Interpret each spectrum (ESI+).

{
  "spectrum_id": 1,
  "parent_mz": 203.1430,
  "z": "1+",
  "peaks": [[203.1431, 1000, "precursor"], [107.0495, 375, "C7H7O+ loss of C7H12"], [185.1324, 320, "C14H17+ loss of H2O"], [91.0547, 275, "C7H7+"], [79.0548, 266, "C6H7+"], [129.0701, 262, "C10H9+ loss of C4H10O"], [105.0702, 251, "C8H9+ loss of C6H10O"], [95.0859, 230, "C7H11+"], [93.0704, 228, "C7H9+"], [81.0704, 224, "C6H9+"], [143.0852, 215, "C11H11+ loss of C3H8O"], [67.0548, 189, "C5H7+"], [133.1011, 188, "C10H13+ loss of C4H6O"], [119.0857, 186, "C9H11+ loss of C5H8O"], [117.0700, 177, "C9H9+ loss of C5H10O"], [121.0650, 153, "C8H9O+ loss of C6H10"], [131.0861, 138, "C10H11+ loss of C4H8O"], [147.1167, 135, "C11H15+ loss of C3H4O"], [175.1482, 110, "C13H19+ loss of CO"], [121.1012, 107, "C9H13+ loss of C5H6O"], [95.0496, 96, "C6H7O+"], [157.1008, 95, "C12H13+ loss of C2H6O"], [161.1323, 94, "C12H17+ loss of C2H2O"], [107.0858, 94, "C8H11+ loss of C6H8O"], [109.1013, 90, "C8H13+ loss of C6H6O"], [161.0960, 74, "C11H13O+ loss of C3H6"], [147.0808, 69, "C10H11O+ loss of C4H8"], [159.1171, 66, "C12H15+ loss of C2H4O"], [133.0648, 62, "C9H9O+ loss of C5H10"], [135.0805, 62, "C9H11O+ loss of C5H8"], [69.0704, 61, "C5H9+"], [55.0551, 49, "C4H7+"], [109.0651, 47, "C7H9O+ loss of C7H10"], [123.0807, 44, "C8H11O+ loss of C6H8"], [145.1010, 43, "C11H13+ loss of C3H6O"], [69.0340, 39, "C4H5O+"]]
}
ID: Composition C14H19O+; not identified further. (p = 1.00). RT 4.4 min.

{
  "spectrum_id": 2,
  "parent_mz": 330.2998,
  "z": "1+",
  "peaks": [[212.2372, 1000, "C14H30N+"], [312.2893, 546, "C19H38NO2+ loss of H2O"], [254.2475, 301, "C16H32NO+ loss of C3H8O2"], [83.0497, 190, "C5H7O+"], [100.0760, 65, "C5H10NO+"], [83.0860, 32], [69.0705, 31], [97.1015, 26], [55.0549, 21]]
}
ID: Ion C19H40NO3+, likely [M+H]+ of C19H39NO3; structure open. (p = 0.95). RT 4.4 min.

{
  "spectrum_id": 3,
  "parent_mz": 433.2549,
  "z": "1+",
  "peaks": [[433.2561, 1000, "precursor"], [331.2243, 238, "C19H32NaO3+"], [373.2354, 161, "C21H34NaO4+ loss of C2H4O2"], [145.1013, 39, "C11H13+"], [135.1172, 33, "C10H15+"], [109.1018, 32, "C8H13+"], [95.0861, 32, "C7H11+"], [133.1008, 31, "C10H13+"], [93.0702, 27, "C7H9+"], [421.8329, 23], [125.0218, 23, "C4H6NaO3+"], [174.7876, 22], [81.0341, 19, "C5H5O+"]]
}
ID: Ion C23H38NaO6+, likely [M+Na]+ of C23H38O6; structure open. (p = 0.94). RT 4.5 min.

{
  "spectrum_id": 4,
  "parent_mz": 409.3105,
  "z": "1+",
  "peaks": [[159.1169, 1000, "C12H15+"], [185.1320, 778, "C14H17+"], [187.1481, 550, "C14H19+"], [121.1014, 450, "C9H13+"], [147.1171, 418, "C11H15+"], [95.0860, 410, "C7H11+"], [109.1016, 409, "C8H13+"], [145.1013, 405, "C11H13+"], [107.0858, 403, "C8H11+"], [149.0961, 387, "C10H13O+"], [105.0704, 379, "C8H9+"], [161.1325, 370, "C12H17+"], [131.0853, 341, "C10H11+"], [119.0857, 333, "C9H11+"], [157.1015, 327, "C12H13+"], [81.0705, 321, "C6H9+"], [189.1269, 319, "C13H17O+"], [203.1432, 307, "C14H19O+"], [149.1326, 304, "C11H17+"], [199.1488, 289, "C15H19+"], [175.1484, 284, "C13H19+"], [173.1326, 276, "C13H17+"], [93.0702, 273, "C7H9+"], [171.1169, 252, "C13H15+"], [135.1169, 252, "C10H15+"], [69.0704, 247, "C5H9+"], [201.1645, 245, "C15H21+"], [183.1168, 238, "C14H15+"], [391.2971, 229], [169.1016, 227, "C13H13+"], [175.1116, 220, "C12H15O+"], [133.1014, 217, "C10H13+"], [135.0806, 215, "C9H11O+"], [321.2593, 202, "C24H33+ loss of C4H8O2"], [187.1119, 190, "C13H15O+"], [409.3074, 190, "precursor"]]
}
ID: Composition C28H41O2+; not identified further. (p = 0.98). RT 4.5 min.

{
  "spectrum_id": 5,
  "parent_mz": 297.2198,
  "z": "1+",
  "peaks": [[297.2210, 1000, "precursor"], [81.0706, 284, "C6H9+"], [95.0862, 253, "C7H11+"], [133.1011, 202, "C10H13+"], [279.2104, 183, "C21H27+ loss of H2O"], [135.1169, 156, "C10H15+"], [93.0703, 130, "C7H9+"], [121.1011, 129, "C9H13+"], [67.0549, 125, "C5H7+"], [83.0860, 118, "C6H11+"], [109.1017, 113, "C8H13+"], [145.1008, 96, "C11H13+"], [69.0705, 96, "C5H9+"], [107.0857, 94, "C8H11+"], [87.0447, 89], [97.1017, 87, "C7H13+"], [105.0702, 79, "C8H9+"], [91.0547, 74, "C7H7+"], [183.1164, 73, "C14H15+"], [159.1171, 71, "C12H15+"], [55.0549, 69, "C4H7+"], [131.0852, 65, "C10H11+"], [149.1331, 64, "C11H17+"], [123.1175, 63, "C9H15+"], [79.0550, 61, "C6H7+"], [147.1164, 56, "C11H15+"], [223.1478, 56, "C17H19+ loss of C4H10O"], [97.0655, 55, "C6H9O+"], [119.0859, 51, "C9H11+"], [149.0957, 51, "C10H13O+"], [161.1326, 49, "C12H17+"], [143.0862, 47, "C11H11+"], [81.0340, 46, "C5H5O+"], [209.1320, 46, "C16H17+ loss of C5H12O"], [151.1113, 45, "C10H15O+"], [227.2695, 43]]
}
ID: Best ion formula, uncertain: C21H29O+. (p = 0.77). RT 4.6 min.

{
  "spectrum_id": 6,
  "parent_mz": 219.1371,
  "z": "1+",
  "peaks": [[219.1380, 1000, "precursor"], [107.0494, 753, "C7H7O+"], [121.0649, 475, "C8H9O+ loss of C6H10O"], [173.1324, 253, "C13H17+ loss of CH2O2"], [131.0856, 223, "C10H11+ loss of C4H8O2"], [121.1013, 215, "C9H13+ loss of C5H6O2"], [81.0705, 188, "C6H9+"], [109.0653, 181, "C7H9O+"], [135.1165, 161, "C10H15+ loss of C4H4O2"], [191.1431, 146, "C13H19O+ loss of CO"], [107.0858, 135, "C8H11+"], [79.0548, 134, "C6H7+"], [145.1008, 126, "C11H13+ loss of C3H6O2"], [95.0861, 123, "C7H11+"], [93.0703, 122, "C7H9+"], [159.1171, 111, "C12H15+ loss of C2H4O2"], [119.0856, 109, "C9H11+"], [67.0548, 109, "C5H7+"], [91.0548, 99, "C7H7+"], [133.1012, 90, "C10H13+ loss of C4H6O2"], [105.0703, 88, "C8H9+"], [135.0803, 85, "C9H11O+ loss of C5H8O"], [201.1273, 81, "C14H17O+ loss of H2O"], [201.1641, 80], [183.1168, 63, "C14H15+ loss of 2 H2O"], [55.0549, 51, "C4H7+"], [117.0697, 47, "C9H9+"], [69.0705, 46, "C5H9+"], [109.1013, 45, "C8H13+"], [123.1156, 40], [163.1486, 38, "C12H19+ loss of C2O2"], [95.0497, 36, "C6H7O+"], [147.0799, 35, "C10H11O+ loss of C4H8O"], [149.1325, 34, "C11H17+ loss of C3H2O2"], [81.0340, 34, "C5H5O+"], [161.1324, 34, "C12H17+ loss of C2H2O2"]]
}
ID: Composition C14H19O2+; not identified further. (p = 1.00). RT 4.7 min.

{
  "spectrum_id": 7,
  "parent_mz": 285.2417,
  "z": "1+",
  "peaks": [[95.0860, 1000, "C7H11+"], [81.0704, 798, "C6H9+"], [109.1015, 475, "C8H13+"], [67.0549, 437, "C5H7+"], [135.1170, 380, "C10H15+"], [93.0703, 344, "C7H9+"], [149.1325, 338, "C11H17+"], [107.0857, 318, "C8H11+"], [121.1016, 304, "C9H13+"], [83.0861, 231, "C6H11+"], [79.0549, 214, "C6H7+"], [69.0705, 208, "C5H9+"], [133.1017, 196, "C10H13+"], [267.2321, 143, "C17H31O2+ loss of H2O"], [249.2224, 136, "C17H29O+ loss of 2 H2O"], [123.1175, 136, "C9H15+"], [105.0708, 126, "C8H9+"], [97.1019, 124, "C7H13+"], [57.0708, 120, "C4H9+"], [175.1485, 120], [71.0501, 119, "C4H7O+"], [147.1172, 99, "C11H15+"], [161.1322, 95], [85.0293, 92], [231.2116, 91, "C17H27+ loss of 3 H2O"], [119.0861, 90, "C9H11+"], [113.0600, 90], [55.0552, 89, "C4H7+"], [189.1642, 77], [71.0861, 72, "C5H11+"], [91.0548, 72, "C7H7+"], [137.1326, 71, "C10H17+"], [131.0863, 67, "C10H11+"], [57.0344, 60, "C3H5O+"], [85.1020, 57, "C6H13+"], [111.1174, 55, "C8H15+"]]
}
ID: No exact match. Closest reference: FA 18:2;O ([M+H]+ 297.2424), shifted by -12.0000 (-C). That gives C17H32O3 ([M+H]+). Treat the relationship as a lead only. RT 4.7 min.

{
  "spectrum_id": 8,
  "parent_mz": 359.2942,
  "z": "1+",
  "peaks": [[341.2839, 1000, "C24H37O+ loss of H2O"], [359.2942, 762, "precursor"], [85.0653, 488, "C5H9O+"], [215.1792, 382, "C16H23+"], [323.2729, 199, "C24H35+ loss of 2 H2O"], [213.1639, 191, "C16H21+"], [199.1480, 147, "C15H19+"], [95.0860, 144, "C7H11+"], [109.1018, 139, "C8H13+"], [241.1958, 128, "C18H25+"], [133.1011, 124, "C10H13+"], [81.0705, 124, "C6H9+"], [173.1325, 121, "C13H17+"], [159.1166, 121, "C12H15+"], [147.1169, 113, "C11H15+"], [227.1796, 109, "C17H23+"], [107.0860, 108, "C8H11+"], [135.1172, 104, "C10H15+"], [69.0706, 103, "C5H9+"], [121.1017, 103, "C9H13+"], [119.0861, 100, "C9H11+"], [145.1010, 91, "C11H13+"], [93.0705, 89, "C7H9+"], [161.1327, 82, "C12H17+"], [105.0703, 80, "C8H9+"], [255.2109, 77, "C19H27+"], [149.1328, 74, "C11H17+"], [187.1482, 62, "C14H19+"], [131.0857, 58, "C10H11+"], [163.1483, 54, "C12H19+"], [125.0965, 49, "C8H13O+"], [253.1948, 49], [123.1171, 49, "C9H15+"], [157.1012, 47, "C12H13+"], [175.1481, 44, "C13H19+"], [99.0809, 42, "C6H11O+"]]
}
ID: Composition C24H39O2+; not identified further. Likely class: Steroids and steroid derivatives. (p = 1.00). RT 4.8 min.
Structure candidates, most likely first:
CC(CCCO)C1CCC2=C3CCC4CC(O)CCC4(C)C3CC(O)C21C as [M+H-H2O]+: 0.17
5beta-Cholane-3alpha,7alpha,12alpha,24-tetrol, CC(CCCO)C1CCC2C3C(O)CC4CC(O)CCC4(C)C3CC(O)C12C as [M+H-2H2O]+: 0.07
not listed: 0.76

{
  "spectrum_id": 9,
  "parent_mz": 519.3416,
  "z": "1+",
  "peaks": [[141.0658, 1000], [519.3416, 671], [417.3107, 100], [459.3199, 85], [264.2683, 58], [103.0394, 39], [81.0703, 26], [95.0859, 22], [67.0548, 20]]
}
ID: No annotation. RT 4.8 min.

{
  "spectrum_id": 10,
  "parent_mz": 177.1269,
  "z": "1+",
  "peaks": [[177.1271, 1000, "precursor"], [121.1014, 740, "C9H13+ loss of C3H4O"], [159.1169, 680, "C12H15+ loss of H2O"], [107.0857, 601, "C8H11+ loss of C4H6O"], [95.0860, 558, "C7H11+ loss of C5H6O"], [131.0855, 541, "C10H11+ loss of C2H6O"], [93.0704, 475, "C7H9+ loss of C5H8O"], [81.0703, 401, "C6H9+ loss of C6H8O"], [117.0700, 375, "C9H9+ loss of C3H8O"], [133.1016, 324, "C10H13+ loss of C2H4O"], [135.1170, 316, "C10H15+ loss of C2H2O"], [153.9372, 204], [67.0549, 201, "C5H7+"], [91.0549, 201, "C7H7+ loss of C5H10O"], [79.0548, 194, "C6H7+ loss of C6H10O"], [83.0861, 157, "C6H11+ loss of C6H6O"], [149.1328, 156, "C11H17+ loss of CO"], [69.0705, 133, "C5H9+"], [105.0703, 125, "C8H9+ loss of C4H8O"], [107.0494, 105, "C7H7O+ loss of C5H10"], [95.0496, 95, "C6H7O+ loss of C6H10"], [109.1015, 89, "C8H13+ loss of C4H4O"], [121.0649, 64, "C8H9O+ loss of C4H8"], [121.9683, 53], [89.8604, 44]]
}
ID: Composition C12H17O+; not identified further. (p = 1.00). RT 4.8 min.

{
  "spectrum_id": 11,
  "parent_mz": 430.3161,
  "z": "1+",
  "peaks": [[195.1379, 1000, "C12H19O2+"], [81.0340, 528, "C5H5O+"], [317.2470, 292, "C21H33O2+"], [211.1332, 291, "C12H19O3+"], [67.0549, 260, "C5H7+"], [193.1226, 252, "C12H17O2+"], [121.0651, 232, "C8H9O+"], [121.1012, 219, "C9H13+"], [81.0705, 216, "C6H9+"], [131.0857, 207, "C10H11+"], [93.0704, 200, "C7H9+"], [95.0859, 164, "C7H11+"], [99.0809, 160, "C6H11O+"], [95.0497, 158, "C6H7O+"], [133.1015, 155, "C10H13+"], [83.0862, 155, "C6H11+"], [109.1017, 148, "C8H13+"], [79.0550, 142, "C6H7+"], [71.0862, 132, "C5H11+"], [140.1431, 125], [105.0701, 120, "C8H9+"], [145.1016, 118, "C11H13+"], [299.2366, 111, "C21H31O+"], [119.0858, 111, "C9H11+"], [97.0653, 107, "C6H9O+"], [149.0960, 97, "C10H13O+"], [159.1178, 92, "C12H15+"], [135.1170, 89, "C10H15+"], [147.1172, 87, "C11H15+"], [219.1749, 87, "C15H23O+"], [151.0760, 86, "C9H11O2+"], [117.0702, 85, "C9H9+"], [91.0548, 85, "C7H7+"], [412.3090, 85], [135.0804, 83, "C9H11O+"], [111.0809, 83, "C7H11O+"]]
}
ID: Best ion formula, uncertain: C23H44NO6+. (p = 0.63). RT 4.8 min.

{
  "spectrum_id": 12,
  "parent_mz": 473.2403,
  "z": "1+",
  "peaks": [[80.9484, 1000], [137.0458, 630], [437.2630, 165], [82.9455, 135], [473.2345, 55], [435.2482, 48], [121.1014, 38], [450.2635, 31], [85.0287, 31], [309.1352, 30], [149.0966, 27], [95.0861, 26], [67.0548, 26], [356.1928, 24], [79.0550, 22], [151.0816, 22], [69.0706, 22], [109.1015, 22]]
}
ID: Not annotated. RT 4.9 min.

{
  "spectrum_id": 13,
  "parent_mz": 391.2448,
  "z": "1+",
  "peaks": [[391.2450, 1000, "precursor"], [373.2346, 313, "C21H34NaO4+ loss of H2O"], [331.2242, 158, "C19H32NaO3+ loss of C2H4O2"], [149.0233, 98, "C8H5O3+"], [313.2131, 39, "C19H30NaO2+ loss of C2H6O3"], [253.1411, 29, "C12H22NaO4+"], [331.1790, 14], [291.1552, 14], [373.2731, 13], [355.2611, 13], [331.1729, 12], [309.2580, 12], [266.1375, 11], [144.9948, 11], [71.0862, 11], [132.9591, 9], [57.0706, 8], [67.0549, 8], [150.9696, 8], [126.1189, 8], [90.9479, 8], [89.1147, 7]]
}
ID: Ion C21H36NaO5+, likely [M+Na]+ of C21H36O5; structure open. (p = 0.96). RT 4.9 min.
Structure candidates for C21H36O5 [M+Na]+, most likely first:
Carboprost, CCCCCC(C)(O)C=CC1C(O)CC(O)C1CC=CCCCC(=O)O: 0.17
not listed: 0.83

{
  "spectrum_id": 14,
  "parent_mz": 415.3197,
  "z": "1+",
  "peaks": [[415.3214, 1000, "precursor"], [95.0858, 292, "C7H11+"], [109.1014, 240, "C8H13+"], [135.1173, 235, "C10H15+"], [81.0704, 205, "C6H9+"], [149.1326, 185, "C11H17+"], [215.1792, 166, "C16H23+"], [119.0860, 156, "C9H11+"], [161.1326, 156, "C12H17+"], [121.1014, 156, "C9H13+"], [147.1169, 156, "C11H15+"], [201.1643, 150, "C15H21+"], [175.1487, 149, "C13H19+"], [107.0859, 144, "C8H11+"], [133.1015, 141, "C10H13+"], [101.0601, 139, "C5H9O2+"], [93.0702, 135, "C7H9+"], [255.2112, 115], [379.2825, 114], [105.0703, 104, "C8H9+"], [159.1176, 102, "C12H15+"], [163.1480, 101, "C12H19+"], [129.0545, 95], [257.2265, 92, "C19H29+"], [305.2110, 90, "C19H29O3+"], [271.2059, 87], [83.0861, 85, "C6H11+"], [163.0748, 83], [319.2278, 81, "C20H31O3+ loss of C7H12"], [145.1015, 81, "C11H13+"], [171.1163, 77], [113.0965, 73, "C7H13O+"], [199.1478, 70], [229.1956, 69, "C17H25+"], [377.2654, 66], [67.0549, 66, "C5H7+"]]
}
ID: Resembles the [M+H-2H2O]+ spectrum of ChenoDeoxyCholic acid (CC(CCC(=O)O)C1CCC2C3C(O)CC4CC(O)CCC4(C)C3CCC12C, m/z 357.2788); the precursor differs by +C3H6O. That gives C27H43O3+. The scaffold is a hypothesis. RT 5.1 min.

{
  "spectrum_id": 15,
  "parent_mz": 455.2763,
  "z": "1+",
  "peaks": [[155.0104, 1000, "C3H8O5P+"], [98.9846, 393, "H4O4P+"], [173.0209, 139, "C3H10O6P+"], [229.0465, 137, "C6H14O7P+"], [97.1016, 94, "C7H13+"], [69.0705, 89, "C5H9+"], [83.0861, 84, "C6H11+"], [95.0859, 80, "C7H11+"], [71.0863, 59, "C5H11+"], [57.0706, 58, "C4H9+"], [191.1792, 53, "C14H23+"], [135.1163, 51, "C10H15+"], [81.0703, 49, "C6H9+"], [55.0550, 41, "C4H7+"], [57.0342, 38], [133.1009, 37], [121.1015, 35], [111.1175, 34], [109.1018, 33], [107.0860, 33], [309.1223, 31], [203.1800, 30], [201.1626, 29], [67.0549, 28], [165.0903, 27], [105.0706, 27], [437.3439, 27], [189.1637, 22], [117.1542, 22], [353.2886, 21], [378.8610, 21], [149.1319, 21], [309.3750, 20]]
}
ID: Ion C21H44O8P+, likely [M+H]+ of C21H43O8P; structure open. Likely class: Glycerophospholipids. (p = 0.96). RT 5.2 min.

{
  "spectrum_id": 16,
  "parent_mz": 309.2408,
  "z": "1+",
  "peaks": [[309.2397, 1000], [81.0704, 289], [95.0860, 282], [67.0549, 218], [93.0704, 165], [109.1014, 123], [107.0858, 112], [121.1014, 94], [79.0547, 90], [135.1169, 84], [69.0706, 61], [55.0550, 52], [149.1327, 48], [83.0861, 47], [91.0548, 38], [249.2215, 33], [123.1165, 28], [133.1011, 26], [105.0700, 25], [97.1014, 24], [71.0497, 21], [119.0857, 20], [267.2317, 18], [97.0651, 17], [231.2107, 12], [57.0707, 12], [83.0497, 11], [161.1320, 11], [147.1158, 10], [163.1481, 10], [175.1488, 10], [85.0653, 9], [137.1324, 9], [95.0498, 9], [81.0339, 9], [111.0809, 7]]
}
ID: No annotation. RT 5.3 min.

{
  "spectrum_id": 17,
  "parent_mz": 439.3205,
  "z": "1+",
  "peaks": [[165.0909, 1000, "C10H13O2+"], [217.1222, 571, "C14H17O2+"], [439.3148, 245], [95.0858, 239, "C7H11+"], [203.1067, 230, "C13H15O2+"], [81.0704, 212, "C6H9+"], [205.1226, 170, "C13H17O2+"], [187.1481, 142, "C14H19+"], [121.1017, 136, "C9H13+"], [191.1070, 121, "C12H15O2+"], [109.1016, 114, "C8H13+"], [69.0707, 112, "C5H9+"], [107.0858, 109, "C8H11+"], [159.1161, 106, "C12H15+"], [149.0962, 105, "C10H13O+"], [161.1326, 102, "C12H17+"], [137.0962, 102, "C9H13O+"], [135.1169, 98, "C10H15+"], [411.3263, 96, "C28H43O2+ loss of CO"], [105.0701, 94, "C8H9+"], [160.0966, 92], [123.1167, 89, "C9H15+"], [93.0705, 79, "C7H9+"], [119.0858, 74, "C9H11+"], [83.0861, 72, "C6H11+"], [149.1325, 69, "C11H17+"], [203.1810, 67], [213.1626, 66], [151.0756, 66, "C9H11O2+"], [163.1476, 64, "C12H19+"], [349.0284, 60], [177.1280, 60, "C12H17O+"], [177.1633, 59, "C13H21+"], [70.0658, 59], [147.1170, 58, "C11H15+"], [199.1475, 58, "C15H19+"]]
}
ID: Composition C29H43O3+; not identified further. Likely class: Prenol lipids. (p = 1.00). RT 5.3 min.
Structure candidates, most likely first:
CC(=CCCC(C)=CCCC1(C)CCc2c(C)c(O)c(C)c(C)c2O1)CCC=C(CO)CO as [M+H-H2O]+: 0.15
CC(=CCCC(C)=CCCC1(C)CCc2c(C)c(O)c(C)c(C)c2O1)CCC=C1COC1 as [M+H]+: 0.04
CC(=CCCC(C)=CCCC(C)(O)CCc1c(C)c(O)c(C)c(C)c1O)CCC=C1COC1 as [M+H-H2O]+: 0.04
not listed: 0.77

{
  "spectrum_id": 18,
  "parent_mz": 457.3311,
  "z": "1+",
  "peaks": [[165.0910, 1000, "C10H13O2+"], [205.1227, 254, "C13H17O2+"], [203.1064, 182, "C13H15O2+"], [81.0703, 169, "C6H9+"], [439.3204, 125, "C29H43O3+ loss of H2O"], [109.1017, 112, "C8H13+"], [69.0705, 107, "C5H9+"], [149.0960, 101, "C10H13O+"], [107.0859, 96, "C8H11+"], [191.1068, 81, "C12H15O2+"], [151.0753, 80, "C9H11O2+"], [217.1232, 80, "C14H17O2+"], [95.0857, 79, "C7H11+"], [177.0907, 73, "C11H13O2+"], [135.1173, 66, "C10H15+"], [149.1319, 63, "C11H17+"], [175.1113, 59, "C12H15O+"], [119.0859, 58, "C9H11+"], [83.0861, 56, "C6H11+"], [177.1642, 54, "C13H21+"], [123.1169, 50, "C9H15+"], [411.3279, 49, "C28H43O2+ loss of CH2O2"], [137.0964, 49, "C9H13O+"], [201.1650, 46, "C15H21+"], [121.1012, 45, "C9H13+"], [97.1015, 45, "C7H13+"], [133.1026, 43], [93.0704, 42, "C7H9+"], [421.3110, 42, "C29H41O2+ loss of 2 H2O"], [55.0551, 41, "C4H7+"], [131.0857, 41, "C10H11+"], [163.1114, 40, "C11H15O+"], [123.0807, 39], [81.0661, 29], [71.0858, 28], [60.9494, 27]]
}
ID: Composition C29H45O4+; not identified further. Likely class: Prenol lipids. (p = 1.00). RT 5.3 min.

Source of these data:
Source: Homo sapiens
Mass spectrometer: Q Exactive
Study design: Pilot study of an anti-inflammatory diet in patients with active rheumatoid arthritis. Plasma and fecal samples were collected from each patient at three time points (T1, T2, T3) during the diet. Food items and blanks were also run.
Extract: methanol-water (1:1)
Time: visit T1
Treatment: anti-inflammatory diet
Material: feces
Method: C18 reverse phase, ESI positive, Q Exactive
Clinical group: rheumatoid arthritis
Project: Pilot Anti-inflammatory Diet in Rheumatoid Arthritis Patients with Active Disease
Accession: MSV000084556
